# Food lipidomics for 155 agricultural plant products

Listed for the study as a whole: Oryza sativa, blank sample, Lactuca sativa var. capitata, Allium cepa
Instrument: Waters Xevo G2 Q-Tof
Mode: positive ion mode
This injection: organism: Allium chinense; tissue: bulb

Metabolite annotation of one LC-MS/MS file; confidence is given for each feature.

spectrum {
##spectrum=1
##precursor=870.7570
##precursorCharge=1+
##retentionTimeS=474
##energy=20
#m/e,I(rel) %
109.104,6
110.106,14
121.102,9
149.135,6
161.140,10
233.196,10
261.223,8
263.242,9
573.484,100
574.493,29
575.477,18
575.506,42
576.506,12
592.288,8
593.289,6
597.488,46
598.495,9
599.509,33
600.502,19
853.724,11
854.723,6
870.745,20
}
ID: Level 3: TG 52:5 | C55H96O6 | [M+NH4]+. Sum composition; the individual chains are not resolved.
Annotated peaks: 870.745 precursor; 854.723 C54H96NO6+ (loss of CH4); 853.724 C55H97O6+ (loss of NH3); 600.502 C38H66NO4+; 599.509 C39H67O4+; 597.488 C39H65O4+; 575.506 C37H67O4+; 573.484 C37H65O4+; 261.223 C18H29O+; 121.102 C9H13+

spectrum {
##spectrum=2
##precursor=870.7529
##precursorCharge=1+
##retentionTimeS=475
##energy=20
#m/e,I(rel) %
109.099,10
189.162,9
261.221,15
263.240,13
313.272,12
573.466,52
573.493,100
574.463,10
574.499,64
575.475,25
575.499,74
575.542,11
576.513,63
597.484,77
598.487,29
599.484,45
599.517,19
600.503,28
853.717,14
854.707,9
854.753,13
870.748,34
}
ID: Ion formula C55H100NO6+; adduct and structure open. Likely class: Glycerolipids.
Annotated peaks: 870.748 precursor; 600.503 C38H66NO4+; 597.484 C39H65O4+; 575.542 C38H71O3+; 575.499 C37H67O4+; 574.499 C33H68NO6+; 573.493 C37H65O4+; 313.272 C19H37O3+; 261.221 C18H29O+; 189.162 C14H21+

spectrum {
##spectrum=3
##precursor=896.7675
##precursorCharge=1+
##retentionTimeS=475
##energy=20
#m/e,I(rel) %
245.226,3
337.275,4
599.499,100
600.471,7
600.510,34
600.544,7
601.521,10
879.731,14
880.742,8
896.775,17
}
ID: triacylglycerol; TG 54:6; C57H98O6; [M+NH4]+.
Annotated peaks: 896.775 precursor; 880.742 C56H98NO6+ (loss of CH4); 601.521 C39H69O4+; 599.499 C39H67O4+; 337.275 C21H37O3+

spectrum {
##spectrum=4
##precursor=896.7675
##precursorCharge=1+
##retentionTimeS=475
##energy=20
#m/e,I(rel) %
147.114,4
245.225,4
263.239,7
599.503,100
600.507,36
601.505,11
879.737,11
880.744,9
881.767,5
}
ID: [M+NH4]+ of TG 54:6, C57H98O6 (rule-based lipid annotation). Sum composition; the individual chains are not resolved.
Annotated peaks: 880.744 C56H98NO6+ (loss of CH4); 879.737 C57H99O6+ (loss of NH3); 599.503 C39H67O4+; 263.239 C18H31O+; 245.225 C18H29+

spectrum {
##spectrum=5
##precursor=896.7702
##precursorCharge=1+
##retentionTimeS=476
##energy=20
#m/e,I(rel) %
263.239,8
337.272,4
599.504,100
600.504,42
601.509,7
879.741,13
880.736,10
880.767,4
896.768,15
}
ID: Ion formula C57H102NO6+; adduct and structure open. Likely class: Glycerolipids.
Annotated peaks: 896.768 precursor; 880.736 C56H98NO6+ (loss of CH4); 879.741 C57H99O6+ (loss of NH3); 600.504 C38H66NO4+; 599.504 C39H67O4+; 263.239 C18H31O+

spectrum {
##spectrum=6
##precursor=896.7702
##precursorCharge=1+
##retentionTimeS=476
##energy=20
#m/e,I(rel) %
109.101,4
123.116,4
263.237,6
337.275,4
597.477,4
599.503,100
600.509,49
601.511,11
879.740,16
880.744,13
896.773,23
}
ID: Lipid: TG 54:6 (C57H98O6, [M+NH4]+).
Annotated peaks: 896.773 precursor; 880.744 C56H98NO6+ (loss of CH4); 879.740 C57H99O6+ (loss of NH3); 599.503 C39H67O4+; 263.237 C18H31O+; 123.116 C9H15+; 109.101 C8H13+

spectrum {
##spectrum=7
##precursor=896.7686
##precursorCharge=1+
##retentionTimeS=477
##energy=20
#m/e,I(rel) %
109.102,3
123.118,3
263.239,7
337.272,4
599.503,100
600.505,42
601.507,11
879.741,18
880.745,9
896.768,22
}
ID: Ion formula C57H102NO6+; adduct and structure open.
Annotated peaks: 896.768 precursor; 880.745 C56H98NO6+ (loss of CH4); 879.741 C57H99O6+ (loss of NH3); 599.503 C39H67O4+; 263.239 C18H31O+

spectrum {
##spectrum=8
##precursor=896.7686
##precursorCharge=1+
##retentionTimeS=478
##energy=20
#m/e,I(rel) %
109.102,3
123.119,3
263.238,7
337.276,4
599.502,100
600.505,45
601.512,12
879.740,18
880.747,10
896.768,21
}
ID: Ion formula C57H102NO6+; adduct and structure open.
Annotated peaks: 896.768 precursor; 880.747 C56H98NO6+ (loss of CH4); 879.740 C57H99O6+ (loss of NH3); 601.512 C39H69O4+; 599.502 C39H67O4+; 263.238 C18H31O+

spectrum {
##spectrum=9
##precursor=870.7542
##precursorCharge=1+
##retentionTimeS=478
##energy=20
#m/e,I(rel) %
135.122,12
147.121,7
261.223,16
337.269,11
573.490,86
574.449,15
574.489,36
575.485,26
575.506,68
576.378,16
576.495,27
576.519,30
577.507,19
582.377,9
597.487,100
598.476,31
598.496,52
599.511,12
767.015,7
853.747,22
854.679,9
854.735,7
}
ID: Ion formula C55H100NO6+; adduct and structure open. Likely class: Glycerolipids.
Annotated peaks: 598.476 C38H64NO4+; 597.487 C39H65O4+; 576.519 C33H70NO6+; 576.495 C36H66NO4+; 575.506 C37H67O4+; 574.489 C36H64NO4+; 574.449 C35H60NO5+; 573.490 C37H65O4+; 261.223 C18H29O+

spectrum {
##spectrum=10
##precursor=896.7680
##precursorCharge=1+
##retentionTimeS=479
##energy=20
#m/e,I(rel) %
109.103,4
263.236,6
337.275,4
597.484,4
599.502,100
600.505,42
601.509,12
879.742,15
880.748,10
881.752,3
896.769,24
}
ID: Ion formula C57H102NO6+; adduct and structure open.
Annotated peaks: 896.769 precursor; 879.742 C57H99O6+ (loss of NH3); 599.502 C39H67O4+; 597.484 C39H65O4+; 263.236 C18H31O+

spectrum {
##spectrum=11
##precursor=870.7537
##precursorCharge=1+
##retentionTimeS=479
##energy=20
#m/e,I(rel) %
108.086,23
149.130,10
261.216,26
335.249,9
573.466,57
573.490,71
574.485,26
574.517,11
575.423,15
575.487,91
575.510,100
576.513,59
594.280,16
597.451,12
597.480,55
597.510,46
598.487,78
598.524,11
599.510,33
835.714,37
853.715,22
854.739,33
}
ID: Ion formula C55H100NO6+; adduct and structure open.
Annotated peaks: 835.714 C55H95O5+ (loss of H2O + NH3); 598.524 C39H68NO3+; 598.487 C38H64NO4+; 597.510 C36H69O6+; 574.517 C37H68NO3+; 574.485 C36H64NO4+; 573.490 C37H65O4+

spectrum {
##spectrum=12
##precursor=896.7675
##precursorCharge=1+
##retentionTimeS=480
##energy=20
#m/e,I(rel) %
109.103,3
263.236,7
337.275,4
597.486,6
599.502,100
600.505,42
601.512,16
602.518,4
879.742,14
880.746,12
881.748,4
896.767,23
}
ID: Ion formula C57H102NO6+; adduct and structure open.
Annotated peaks: 896.767 precursor; 880.746 C56H98NO6+ (loss of CH4); 879.742 C57H99O6+ (loss of NH3); 599.502 C39H67O4+; 597.486 C39H65O4+; 263.236 C18H31O+

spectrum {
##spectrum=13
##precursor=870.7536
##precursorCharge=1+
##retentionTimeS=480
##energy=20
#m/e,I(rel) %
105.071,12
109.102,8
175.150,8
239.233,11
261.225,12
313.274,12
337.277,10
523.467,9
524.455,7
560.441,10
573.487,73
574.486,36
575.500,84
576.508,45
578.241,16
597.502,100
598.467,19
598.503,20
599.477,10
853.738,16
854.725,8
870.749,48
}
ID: Ion formula C55H100NO6+; adduct and structure open. Likely class: Glycerolipids.
Annotated peaks: 870.749 precursor; 854.725 C54H96NO6+ (loss of CH4); 853.738 C55H97O6+ (loss of NH3); 575.500 C37H67O4+; 574.486 C36H64NO4+; 573.487 C37H65O4+; 523.467 C33H63O4+; 313.274 C19H37O3+; 175.150 C13H19+; 109.102 C8H13+; 105.071 C8H9+

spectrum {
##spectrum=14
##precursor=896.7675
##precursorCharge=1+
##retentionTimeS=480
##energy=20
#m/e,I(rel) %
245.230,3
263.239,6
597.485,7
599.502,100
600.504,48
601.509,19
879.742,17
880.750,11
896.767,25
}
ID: Ion formula C57H102NO6+; adduct and structure open. Likely class: Glycerolipids.
Annotated peaks: 896.767 precursor; 879.742 C57H99O6+ (loss of NH3); 599.502 C39H67O4+; 597.485 C39H65O4+; 263.239 C18H31O+

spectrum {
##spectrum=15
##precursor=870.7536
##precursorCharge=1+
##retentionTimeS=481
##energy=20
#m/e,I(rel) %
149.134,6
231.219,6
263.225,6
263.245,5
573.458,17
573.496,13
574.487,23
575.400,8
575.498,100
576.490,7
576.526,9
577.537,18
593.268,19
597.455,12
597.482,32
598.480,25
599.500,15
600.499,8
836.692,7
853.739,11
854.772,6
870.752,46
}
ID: Ion formula C55H100NO6+; adduct and structure open.
Annotated peaks: 870.752 precursor; 600.499 C38H66NO4+; 599.500 C39H67O4+; 598.480 C38H64NO4+; 597.482 C39H65O4+; 577.537 C41H69O+; 575.498 C37H67O4+; 574.487 C36H64NO4+; 149.134 C11H17+

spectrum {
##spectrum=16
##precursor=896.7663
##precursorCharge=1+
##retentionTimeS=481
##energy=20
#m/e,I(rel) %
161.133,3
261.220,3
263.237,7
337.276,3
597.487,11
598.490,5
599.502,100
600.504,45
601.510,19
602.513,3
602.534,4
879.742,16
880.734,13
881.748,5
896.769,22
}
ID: Ion formula C57H102NO6+; adduct and structure open.
Annotated peaks: 896.769 precursor; 880.734 C56H98NO6+ (loss of CH4); 879.742 C57H99O6+ (loss of NH3); 599.502 C39H67O4+; 597.487 C39H65O4+; 263.237 C18H31O+

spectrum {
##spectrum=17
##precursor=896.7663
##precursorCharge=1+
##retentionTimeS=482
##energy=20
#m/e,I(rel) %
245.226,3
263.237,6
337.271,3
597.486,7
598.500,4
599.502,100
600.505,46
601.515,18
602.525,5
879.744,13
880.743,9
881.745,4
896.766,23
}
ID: Ion formula C57H102NO6+; adduct and structure open.
Annotated peaks: 896.766 precursor; 880.743 C56H98NO6+ (loss of CH4); 879.744 C57H99O6+ (loss of NH3); 601.515 C39H69O4+; 599.502 C39H67O4+; 597.486 C39H65O4+; 263.237 C18H31O+

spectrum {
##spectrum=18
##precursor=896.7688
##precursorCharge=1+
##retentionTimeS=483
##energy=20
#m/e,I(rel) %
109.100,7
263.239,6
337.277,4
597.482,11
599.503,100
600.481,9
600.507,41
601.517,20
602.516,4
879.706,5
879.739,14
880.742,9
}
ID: [M+NH4]+ of TG 54:6, C57H98O6 (rule-based lipid annotation). Sum composition; the individual chains are not resolved.
Annotated peaks: 880.742 C56H98NO6+ (loss of CH4); 879.739 C57H99O6+ (loss of NH3); 602.516 C38H68NO4+; 601.517 C39H69O4+; 599.503 C39H67O4+; 597.482 C39H65O4+; 263.239 C18H31O+; 109.100 C8H13+

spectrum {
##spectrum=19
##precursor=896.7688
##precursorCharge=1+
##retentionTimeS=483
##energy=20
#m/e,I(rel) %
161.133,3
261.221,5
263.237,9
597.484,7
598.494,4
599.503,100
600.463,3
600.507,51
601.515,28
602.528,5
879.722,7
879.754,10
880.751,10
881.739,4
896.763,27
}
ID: Lipid: TG 54:6 (C57H98O6, [M+NH4]+).
Annotated peaks: 896.763 precursor; 879.754 C57H99O6+ (loss of NH3); 601.515 C39H69O4+; 599.503 C39H67O4+; 597.484 C39H65O4+; 263.237 C18H31O+; 261.221 C18H29O+

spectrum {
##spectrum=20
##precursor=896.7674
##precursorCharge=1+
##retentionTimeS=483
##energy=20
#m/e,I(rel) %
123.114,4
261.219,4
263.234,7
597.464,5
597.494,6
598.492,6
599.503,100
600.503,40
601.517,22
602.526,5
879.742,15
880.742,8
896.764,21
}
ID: Ion formula C57H102NO6+; adduct and structure open. Likely class: Glycerolipids.
Annotated peaks: 896.764 precursor; 880.742 C56H98NO6+ (loss of CH4); 879.742 C57H99O6+ (loss of NH3); 601.517 C39H69O4+; 600.503 C38H66NO4+; 599.503 C39H67O4+; 263.234 C18H31O+; 261.219 C18H29O+
